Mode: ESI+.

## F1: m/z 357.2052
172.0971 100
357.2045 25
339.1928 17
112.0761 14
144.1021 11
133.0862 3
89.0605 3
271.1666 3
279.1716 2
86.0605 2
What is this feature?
Unassigned. Elutes at 164 s.

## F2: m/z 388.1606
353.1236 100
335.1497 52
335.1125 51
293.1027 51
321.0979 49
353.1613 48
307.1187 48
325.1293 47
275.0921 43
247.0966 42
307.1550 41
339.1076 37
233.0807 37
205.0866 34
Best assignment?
C17H26NO9+; most likely C17H22O9 as [M+NH4]+. No structure assigned. Class: Prenol lipids. Estimated probability 0.98. Elutes at 208 s.
Annotated peaks: m/z 205.0866 C12H13O3+ (C5H13NO6 lost); m/z 247.0966 C14H15O4+ (C3H11NO5 lost); m/z 275.0921 C15H15O5+ (C2H11NO4 lost); m/z 293.1027 C15H17O6+ (C2H9NO3 lost); m/z 307.1187 C16H19O6+ (CH7NO3 lost); m/z 321.0979 C16H17O7+ (CH9NO2 lost); m/z 325.1293 C16H21O7+ (CH5NO2 lost); m/z 335.1125 C17H19O7+ (2 H2O + NH3 lost); m/z 339.1076 C16H19O8+ (CH7NO lost); m/z 353.1236 C17H21O8+ (H2O + NH3 lost)

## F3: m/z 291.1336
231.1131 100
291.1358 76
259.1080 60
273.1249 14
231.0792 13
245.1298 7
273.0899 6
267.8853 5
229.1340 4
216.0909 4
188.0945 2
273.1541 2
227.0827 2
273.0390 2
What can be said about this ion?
The ion is C15H19N2O4+. Estimated probability 1.00. Elutes at 155 s.
Annotated peaks: m/z 229.1340 C14H17N2O+ (CH2O3 lost); m/z 231.1131 C13H15N2O2+ (C2H4O2 lost); m/z 245.1298 C14H17N2O2+ (CH2O2 lost); m/z 259.1080 C14H15N2O3+ (CH4O lost); m/z 273.1249 C15H17N2O3+ (H2O lost); m/z 291.1358 C15H19N2O4+ precursor

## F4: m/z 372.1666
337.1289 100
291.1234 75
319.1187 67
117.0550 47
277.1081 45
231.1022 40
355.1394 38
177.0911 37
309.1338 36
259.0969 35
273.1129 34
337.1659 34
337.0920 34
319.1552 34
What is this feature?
C17H26NO8+; most likely C17H22O8 as [M+NH4]+. No structure assigned. Estimated probability 0.94. Elutes at 202 s.
Annotated peaks: m/z 117.0550 C5H9O3+; m/z 177.0911 C11H13O2+ (C6H13NO6 lost); m/z 231.1022 C14H15O3+ (C3H11NO5 lost); m/z 259.0969 C15H15O4+ (C2H11NO4 lost); m/z 273.1129 C16H17O4+ (CH9NO4 lost); m/z 277.1081 C15H17O5+ (C2H9NO3 lost); m/z 291.1234 C16H19O5+ (CH7NO3 lost); m/z 309.1338 C16H21O6+ (CH5NO2 lost); m/z 319.1187 C17H19O6+ (2 H2O + NH3 lost); m/z 337.1289 C17H21O7+ (H2O + NH3 lost); m/z 355.1394 C17H23O8+ (NH3 lost)

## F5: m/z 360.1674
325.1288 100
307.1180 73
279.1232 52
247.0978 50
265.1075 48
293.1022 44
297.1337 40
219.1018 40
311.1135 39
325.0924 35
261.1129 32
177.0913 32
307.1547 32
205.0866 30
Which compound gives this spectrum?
C16H26NO8+; most likely C16H22O8 as [M+NH4]+. No structure assigned. Estimated probability 0.96. Elutes at 205 s.
Annotated peaks: m/z 177.0913 C11H13O2+ (C5H13NO6 lost); m/z 219.1018 C13H15O3+ (C3H11NO5 lost); m/z 247.0978 C14H15O4+ (C2H11NO4 lost); m/z 261.1129 C15H17O4+ (CH9NO4 lost); m/z 265.1075 C14H17O5+ (C2H9NO3 lost); m/z 279.1232 C15H19O5+ (CH7NO3 lost); m/z 293.1022 C15H17O6+ (CH9NO2 lost); m/z 297.1337 C15H21O6+ (CH5NO2 lost); m/z 307.1180 C16H19O6+ (2 H2O + NH3 lost); m/z 311.1135 C15H19O7+ (CH7NO lost); m/z 325.1288 C16H21O7+ (H2O + NH3 lost)

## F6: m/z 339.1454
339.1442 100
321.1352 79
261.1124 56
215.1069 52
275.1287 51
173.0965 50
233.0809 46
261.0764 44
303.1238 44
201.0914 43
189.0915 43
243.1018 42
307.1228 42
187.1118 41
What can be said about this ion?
C17H23O7+; most likely C17H22O7 as [M+H]+. No structure assigned. Estimated probability 0.95. Elutes at 206 s.
Annotated peaks: m/z 173.0965 C12H13O+ (C5H10O6 lost); m/z 187.1118 C13H15O+ (C4H8O6 lost); m/z 189.0915 C12H13O2+ (C5H10O5 lost); m/z 201.0914 C13H13O2+ (C4H10O5 lost); m/z 215.1069 C14H15O2+ (C3H8O5 lost); m/z 233.0809 C13H13O4+ (C4H10O3 lost); m/z 243.1018 C15H15O3+ (C2H8O4 lost); m/z 261.0764 C14H13O5+ (C3H10O2 lost); m/z 261.1124 C15H17O4+ (C2H6O3 lost); m/z 275.1287 C16H19O4+ (CH2O2 + H2O lost); m/z 303.1238 C17H19O5+ (2 H2O lost); m/z 321.1352 C17H21O6+ (H2O lost); m/z 339.1442 C17H23O7+ precursor

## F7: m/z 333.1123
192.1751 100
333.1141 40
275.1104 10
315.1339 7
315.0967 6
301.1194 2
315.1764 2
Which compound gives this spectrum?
Unknown. Elutes at 168 s.

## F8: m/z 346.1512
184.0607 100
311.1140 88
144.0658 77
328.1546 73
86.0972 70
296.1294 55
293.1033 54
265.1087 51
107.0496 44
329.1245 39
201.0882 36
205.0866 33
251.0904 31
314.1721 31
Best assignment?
The ion is C15H24NO8+. Estimated probability 0.95. Elutes at 178 s.
Annotated peaks: m/z 107.0496 C7H7O+; m/z 184.0607 C8H10NO4+ (C7H14O4 lost); m/z 205.0866 C12H13O3+ (C3H11NO5 lost); m/z 265.1087 C14H17O5+ (CH7NO3 lost); m/z 293.1033 C15H17O6+ (2 H2O + NH3 lost); m/z 311.1140 C15H19O7+ (H2O + NH3 lost); m/z 329.1245 C15H21O8+ (NH3 lost)

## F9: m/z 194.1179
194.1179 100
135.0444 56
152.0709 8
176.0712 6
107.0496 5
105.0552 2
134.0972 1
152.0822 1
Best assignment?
C11H16NO2+; most likely C11H15NO2 as [M+H]+. No structure assigned. Estimated probability 0.84. Elutes at 152 s.
Candidates for C11H15NO2 [M+H]+, with the chance of each: 2-phenyl-2-(propylamino)acetic acid, CCCNC(C(=O)O)c1ccccc1, p=0.13; 2-phenyl-2-(trimethylazaniumyl)acetate, C[N+](C)(C)C(C(=O)[O-])c1ccccc1, p=0.07; something else, p=0.80
Annotated peaks: m/z 107.0496 C7H7O+ (C4H9NO lost); m/z 135.0444 C8H7O2+ (C3H9N lost); m/z 152.0709 C8H10NO2+ (C3H6 lost); m/z 194.1179 C11H16NO2+ precursor

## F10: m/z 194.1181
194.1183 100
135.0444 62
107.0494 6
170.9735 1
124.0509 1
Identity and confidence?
The ion is C11H16NO2+. Estimated probability 0.99. Elutes at 126 s.
Annotated peaks: m/z 107.0494 C7H7O+ (C4H9NO lost); m/z 135.0444 C8H7O2+ (C3H9N lost); m/z 194.1183 C11H16NO2+ precursor

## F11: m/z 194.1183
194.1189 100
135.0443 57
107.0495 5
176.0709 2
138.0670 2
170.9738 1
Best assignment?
The ion is C11H16NO2+. Estimated probability 0.99. Elutes at 58 s.
Annotated peaks: m/z 107.0495 C7H7O+ (C4H9NO lost); m/z 135.0443 C8H7O2+ (C3H9N lost); m/z 194.1189 C11H16NO2+ precursor

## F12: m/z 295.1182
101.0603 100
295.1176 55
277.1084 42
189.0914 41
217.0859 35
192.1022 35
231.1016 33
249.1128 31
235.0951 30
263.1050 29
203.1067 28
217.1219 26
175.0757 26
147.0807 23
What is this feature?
The ion is C15H19O6+. Estimated probability 0.99. Elutes at 198 s.
Annotated peaks: m/z 101.0603 C5H9O2+ (C10H10O4 lost); m/z 147.0807 C10H11O+ (C5H8O5 lost); m/z 175.0757 C11H11O2+ (C4H8O4 lost); m/z 189.0914 C12H13O2+ (C3H6O4 lost); m/z 203.1067 C13H15O2+ (C2H4O4 lost); m/z 217.0859 C13H13O3+ (C2H6O3 lost); m/z 231.1016 C14H15O3+ (CH2O2 + H2O lost); m/z 249.1128 C14H17O4+ (CH2O2 lost); m/z 277.1084 C15H17O5+ (H2O lost); m/z 295.1176 C15H19O6+ precursor

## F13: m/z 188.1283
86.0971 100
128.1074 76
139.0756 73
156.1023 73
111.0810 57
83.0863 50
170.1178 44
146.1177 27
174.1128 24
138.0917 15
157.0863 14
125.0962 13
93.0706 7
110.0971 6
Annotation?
C9H18NO3+; most likely C9H17NO3 as [M+H]+. No structure assigned. Estimated probability 0.77. Elutes at 207 s.
Annotated peaks: m/z 83.0863 C6H11+ (C3H7NO3 lost); m/z 86.0971 C5H12N+ (C4H6O3 lost); m/z 93.0706 C7H9+ (C2H9NO3 lost); m/z 110.0971 C7H12N+ (C2H6O3 lost); m/z 111.0810 C7H11O+ (C2H7NO2 lost); m/z 125.0962 C8H13O+ (CH5NO2 lost); m/z 128.1074 C7H14NO+ (C2H4O2 lost); m/z 138.0917 C8H12NO+ (CH6O2 lost); m/z 139.0756 C8H11O2+ (CH7NO lost); m/z 146.1177 C7H16NO2+ (C2H2O lost); m/z 156.1023 C8H14NO2+ (CH4O lost); m/z 157.0863 C8H13O3+ (CH5N lost); m/z 170.1178 C9H16NO2+ (H2O lost); m/z 174.1128 C8H16NO3+ (CH2 lost)

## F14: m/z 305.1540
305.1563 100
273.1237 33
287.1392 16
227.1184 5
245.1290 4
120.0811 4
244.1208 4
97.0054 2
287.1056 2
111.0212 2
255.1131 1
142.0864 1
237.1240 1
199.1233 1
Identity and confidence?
Not annotated. Elutes at 161 s.

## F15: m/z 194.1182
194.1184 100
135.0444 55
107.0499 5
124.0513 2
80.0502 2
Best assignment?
The ion is C11H16NO2+. Estimated probability 0.99. Elutes at 120 s.
Annotated peaks: m/z 107.0499 C7H7O+ (C4H9NO lost); m/z 135.0444 C8H7O2+ (C3H9N lost); m/z 194.1184 C11H16NO2+ precursor

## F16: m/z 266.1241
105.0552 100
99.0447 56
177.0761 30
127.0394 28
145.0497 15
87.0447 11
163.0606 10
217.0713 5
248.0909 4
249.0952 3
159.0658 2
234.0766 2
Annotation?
C10H20NO7+; most likely C10H16O7 as [M+NH4]+. No structure assigned. Estimated probability 0.99. Elutes at 189 s.
Candidates for C10H16O7 [M+NH4]+, with the chance of each: COC(=O)C(C)OC(=O)C(C)OC(=O)C(C)O, p=0.36; CC(O)CC(=O)OC(C)C(=O)OC(C)C(=O)O, p=0.05; something else, p=0.59
Annotated peaks: m/z 87.0447 C4H7O2+ (C6H13NO5 lost); m/z 99.0447 C5H7O2+ (C5H13NO5 lost); m/z 105.0552 C4H9O3+ (C6H11NO4 lost); m/z 127.0394 C6H7O3+ (C4H13NO4 lost); m/z 145.0497 C6H9O4+ (C4H11NO3 lost); m/z 163.0606 C6H11O5+ (C4H9NO2 lost); m/z 177.0761 C7H13O5+ (C3H7NO2 lost); m/z 217.0713 C9H13O6+ (CH7NO lost)

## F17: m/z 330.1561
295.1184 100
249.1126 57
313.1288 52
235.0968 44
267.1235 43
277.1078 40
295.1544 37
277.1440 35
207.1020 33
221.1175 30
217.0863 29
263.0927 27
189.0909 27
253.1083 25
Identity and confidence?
C15H24NO7+; most likely C15H20O7 as [M+NH4]+. No structure assigned. Estimated probability 0.96. Elutes at 203 s.
Annotated peaks: m/z 189.0909 C12H13O2+ (C3H11NO5 lost); m/z 207.1020 C12H15O3+ (C3H9NO4 lost); m/z 217.0863 C13H13O3+ (C2H11NO4 lost); m/z 221.1175 C13H17O3+ (C2H7NO4 lost); m/z 235.0968 C13H15O4+ (C2H9NO3 lost); m/z 249.1126 C14H17O4+ (CH7NO3 lost); m/z 253.1083 C13H17O5+ (C2H7NO2 lost); m/z 263.0927 C14H15O5+ (CH9NO2 lost); m/z 267.1235 C14H19O5+ (CH5NO2 lost); m/z 277.1078 C15H17O5+ (2 H2O + NH3 lost); m/z 295.1184 C15H19O6+ (H2O + NH3 lost); m/z 313.1288 C15H21O7+ (NH3 lost)

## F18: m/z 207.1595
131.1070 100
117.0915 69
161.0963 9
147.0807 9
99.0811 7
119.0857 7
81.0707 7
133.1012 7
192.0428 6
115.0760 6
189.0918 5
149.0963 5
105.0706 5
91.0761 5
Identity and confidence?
C10H23O4+; most likely C10H22O4 as [M+H]+. No structure assigned. Class: Organooxygen compounds. Estimated probability 0.96. Elutes at 201 s.
Annotated peaks: m/z 81.0707 C6H9+ (C4H14O4 lost); m/z 91.0761 C4H11O2+ (C6H12O2 lost); m/z 99.0811 C6H11O+ (C4H12O3 lost); m/z 105.0706 C8H9+ (C2H14O4 lost); m/z 117.0915 C6H13O2+ (C4H10O2 lost); m/z 119.0857 C9H11+ (CH12O4 lost); m/z 131.1070 C7H15O2+ (C3H8O2 lost)

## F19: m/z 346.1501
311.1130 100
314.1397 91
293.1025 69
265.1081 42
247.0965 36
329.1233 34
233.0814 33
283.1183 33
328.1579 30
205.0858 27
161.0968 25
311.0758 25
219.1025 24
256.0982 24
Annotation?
The ion is C15H24NO8+. Estimated probability 0.98. Elutes at 173 s.
Annotated peaks: m/z 161.0968 C11H13O+ (C4H11NO7 lost); m/z 205.0858 C12H13O3+ (C3H11NO5 lost); m/z 219.1025 C13H15O3+ (C2H9NO5 lost); m/z 233.0814 C13H13O4+ (C2H11NO4 lost); m/z 247.0965 C14H15O4+ (CH9NO4 lost); m/z 256.0982 C15H14NO3+ (H10O5 lost); m/z 265.1081 C14H17O5+ (CH7NO3 lost); m/z 283.1183 C14H19O6+ (CH5NO2 lost); m/z 293.1025 C15H17O6+ (2 H2O + NH3 lost); m/z 311.1130 C15H19O7+ (H2O + NH3 lost); m/z 329.1233 C15H21O8+ (NH3 lost)

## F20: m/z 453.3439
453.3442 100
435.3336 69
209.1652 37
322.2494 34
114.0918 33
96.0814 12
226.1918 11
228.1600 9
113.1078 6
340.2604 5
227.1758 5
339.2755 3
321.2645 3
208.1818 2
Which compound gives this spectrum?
The ion is C24H45N4O4+. Class: Lactams. Estimated probability 0.99. Elutes at 198 s.
Annotated peaks: m/z 96.0814 C6H10N+; m/z 113.1078 C6H13N2+; m/z 114.0918 C6H12NO+; m/z 209.1652 C12H21N2O+; m/z 226.1918 C12H24N3O+; m/z 227.1758 C12H23N2O2+; m/z 228.1600 C12H22NO3+; m/z 322.2494 C18H32N3O2+ (C6H13NO2 lost); m/z 339.2755 C18H35N4O2+ (C6H10O2 lost); m/z 340.2604 C18H34N3O3+ (C6H11NO lost); m/z 435.3336 C24H43N4O3+ (H2O lost); m/z 453.3442 C24H45N4O4+ precursor

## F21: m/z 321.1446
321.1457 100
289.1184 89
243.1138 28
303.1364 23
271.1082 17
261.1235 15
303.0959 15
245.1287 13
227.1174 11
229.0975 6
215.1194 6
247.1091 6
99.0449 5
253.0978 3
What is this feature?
C16H21N2O5+; most likely C16H20N2O5 as [M+H]+. No structure assigned. Estimated probability 0.74. Elutes at 157 s.
Annotated peaks: m/z 99.0449 C5H7O2+; m/z 215.1194 C13H15N2O+ (C3H6O4 lost); m/z 229.0975 C13H13N2O2+ (C3H8O3 lost); m/z 243.1138 C14H15N2O2+ (C2H6O3 lost); m/z 245.1287 C14H17N2O2+ (C2H4O3 lost); m/z 247.1091 C13H15N2O3+ (C3H6O2 lost); m/z 261.1235 C14H17N2O3+ (C2H4O2 lost); m/z 271.1082 C15H15N2O3+ (CH6O2 lost); m/z 289.1184 C15H17N2O4+ (CH4O lost); m/z 303.1364 C16H19N2O4+ (H2O lost); m/z 321.1457 C16H21N2O5+ precursor

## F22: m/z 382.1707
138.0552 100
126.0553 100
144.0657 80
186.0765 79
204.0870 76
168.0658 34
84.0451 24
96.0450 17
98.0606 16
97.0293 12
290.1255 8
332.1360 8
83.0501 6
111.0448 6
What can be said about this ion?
C15H28NO10+; most likely C15H27NO10 as [M+H]+. No structure assigned. Class: Organooxygen compounds. Estimated probability 0.99. Elutes at 61 s.
Annotated peaks: m/z 83.0501 C5H7O+; m/z 84.0451 C4H6NO+; m/z 96.0450 C5H6NO+; m/z 97.0293 C5H5O2+; m/z 98.0606 C5H8NO+; m/z 111.0448 C6H7O2+; m/z 126.0553 C6H8NO2+; m/z 138.0552 C7H8NO2+; m/z 144.0657 C6H10NO3+; m/z 168.0658 C8H10NO3+; m/z 186.0765 C8H12NO4+ (C7H16O6 lost); m/z 204.0870 C8H14NO5+ (C7H14O5 lost); m/z 290.1255 C12H20NO7+ (C3H8O3 lost); m/z 332.1360 C14H22NO8+ (CH6O2 lost)

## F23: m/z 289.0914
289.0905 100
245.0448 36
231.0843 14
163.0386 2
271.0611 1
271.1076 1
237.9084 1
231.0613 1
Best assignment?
Not annotated. Elutes at 150 s.

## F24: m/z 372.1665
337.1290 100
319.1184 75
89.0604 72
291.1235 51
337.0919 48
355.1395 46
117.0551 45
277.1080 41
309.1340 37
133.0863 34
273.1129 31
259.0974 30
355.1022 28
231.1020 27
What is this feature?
C17H26NO8+; most likely C17H22O8 as [M+NH4]+. No structure assigned. Estimated probability 0.95. Elutes at 194 s.
Annotated peaks: m/z 89.0604 C4H9O2+; m/z 117.0551 C5H9O3+; m/z 133.0863 C6H13O3+; m/z 231.1020 C14H15O3+ (C3H11NO5 lost); m/z 259.0974 C15H15O4+ (C2H11NO4 lost); m/z 273.1129 C16H17O4+ (CH9NO4 lost); m/z 277.1080 C15H17O5+ (C2H9NO3 lost); m/z 291.1235 C16H19O5+ (CH7NO3 lost); m/z 309.1340 C16H21O6+ (CH5NO2 lost); m/z 319.1184 C17H19O6+ (2 H2O + NH3 lost); m/z 337.1290 C17H21O7+ (H2O + NH3 lost); m/z 355.1395 C17H23O8+ (NH3 lost)

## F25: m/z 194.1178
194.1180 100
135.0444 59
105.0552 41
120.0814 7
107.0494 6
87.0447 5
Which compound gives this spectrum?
The ion is C11H16NO2+. Estimated probability 0.99. Elutes at 146 s.
Annotated peaks: m/z 87.0447 C4H7O2+ (C7H9N lost); m/z 107.0494 C7H7O+ (C4H9NO lost); m/z 120.0814 C8H10N+ (C3H6O2 lost); m/z 135.0444 C8H7O2+ (C3H9N lost); m/z 194.1180 C11H16NO2+ precursor

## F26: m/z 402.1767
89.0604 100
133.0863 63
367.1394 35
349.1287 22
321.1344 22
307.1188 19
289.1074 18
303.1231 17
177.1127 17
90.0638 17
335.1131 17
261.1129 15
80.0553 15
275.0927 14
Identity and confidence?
C18H28NO9+; most likely C18H24O9 as [M+NH4]+. No structure assigned. Estimated probability 0.93. Elutes at 206 s.
Annotated peaks: m/z 89.0604 C4H9O2+; m/z 133.0863 C6H13O3+; m/z 177.1127 C8H17O4+; m/z 261.1129 C15H17O4+ (C3H11NO5 lost); m/z 275.0927 C15H15O5+ (C3H13NO4 lost); m/z 289.1074 C16H17O5+ (C2H11NO4 lost); m/z 303.1231 C17H19O5+ (CH9NO4 lost); m/z 307.1188 C16H19O6+ (C2H9NO3 lost); m/z 321.1344 C17H21O6+ (CH7NO3 lost); m/z 335.1131 C17H19O7+ (CH9NO2 lost); m/z 349.1287 C18H21O7+ (2 H2O + NH3 lost); m/z 367.1394 C18H23O8+ (H2O + NH3 lost)

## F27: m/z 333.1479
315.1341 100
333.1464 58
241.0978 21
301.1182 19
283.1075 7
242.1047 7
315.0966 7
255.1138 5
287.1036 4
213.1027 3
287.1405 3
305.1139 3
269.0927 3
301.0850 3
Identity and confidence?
Unknown. Elutes at 160 s.

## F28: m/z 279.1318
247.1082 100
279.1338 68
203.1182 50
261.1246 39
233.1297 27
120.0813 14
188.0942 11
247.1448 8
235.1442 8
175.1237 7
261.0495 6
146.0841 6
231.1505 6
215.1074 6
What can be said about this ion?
No confident match or formula. Elutes at 170 s.

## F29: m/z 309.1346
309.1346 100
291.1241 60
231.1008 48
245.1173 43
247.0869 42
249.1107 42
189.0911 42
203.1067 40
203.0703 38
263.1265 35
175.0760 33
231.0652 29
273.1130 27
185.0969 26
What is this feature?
The ion is C16H21O6+. Estimated probability 1.00. Elutes at 202 s.
Annotated peaks: m/z 175.0760 C11H11O2+ (C5H10O4 lost); m/z 185.0969 C13H13O+ (C3H8O5 lost); m/z 189.0911 C12H13O2+ (C4H8O4 lost); m/z 203.0703 C12H11O3+ (C4H10O3 lost); m/z 203.1067 C13H15O2+ (C3H6O4 lost); m/z 231.0652 C13H11O4+ (C3H10O2 lost); m/z 245.1173 C15H17O3+ (CH2O2 + H2O lost); m/z 273.1130 C16H17O4+ (2 H2O lost); m/z 291.1241 C16H19O5+ (H2O lost); m/z 309.1346 C16H21O6+ precursor

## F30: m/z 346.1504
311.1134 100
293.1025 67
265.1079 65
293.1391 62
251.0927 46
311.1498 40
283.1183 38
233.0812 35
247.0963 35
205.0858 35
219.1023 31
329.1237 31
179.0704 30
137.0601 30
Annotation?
C15H24NO8+; most likely C15H20O8 as [M+NH4]+. No structure assigned. Estimated probability 0.94. Elutes at 189 s.
Annotated peaks: m/z 137.0601 C8H9O2+; m/z 179.0704 C10H11O3+ (C5H13NO5 lost); m/z 205.0858 C12H13O3+ (C3H11NO5 lost); m/z 219.1023 C13H15O3+ (C2H9NO5 lost); m/z 233.0812 C13H13O4+ (C2H11NO4 lost); m/z 247.0963 C14H15O4+ (CH9NO4 lost); m/z 251.0927 C13H15O5+ (C2H9NO3 lost); m/z 265.1079 C14H17O5+ (CH7NO3 lost); m/z 283.1183 C14H19O6+ (CH5NO2 lost); m/z 293.1025 C15H17O6+ (2 H2O + NH3 lost); m/z 311.1134 C15H19O7+ (H2O + NH3 lost); m/z 329.1237 C15H21O8+ (NH3 lost)

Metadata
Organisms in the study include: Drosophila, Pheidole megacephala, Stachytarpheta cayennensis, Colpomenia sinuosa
Acquired on: Q Exactive
Sample: method: C18 reverse phase, positive mode, Q Exactive; extract: methanol (100%); material: seawater dissolved organic matter; latitude and longitude as deposited: 21.63 N, 158.05 W
Dataset: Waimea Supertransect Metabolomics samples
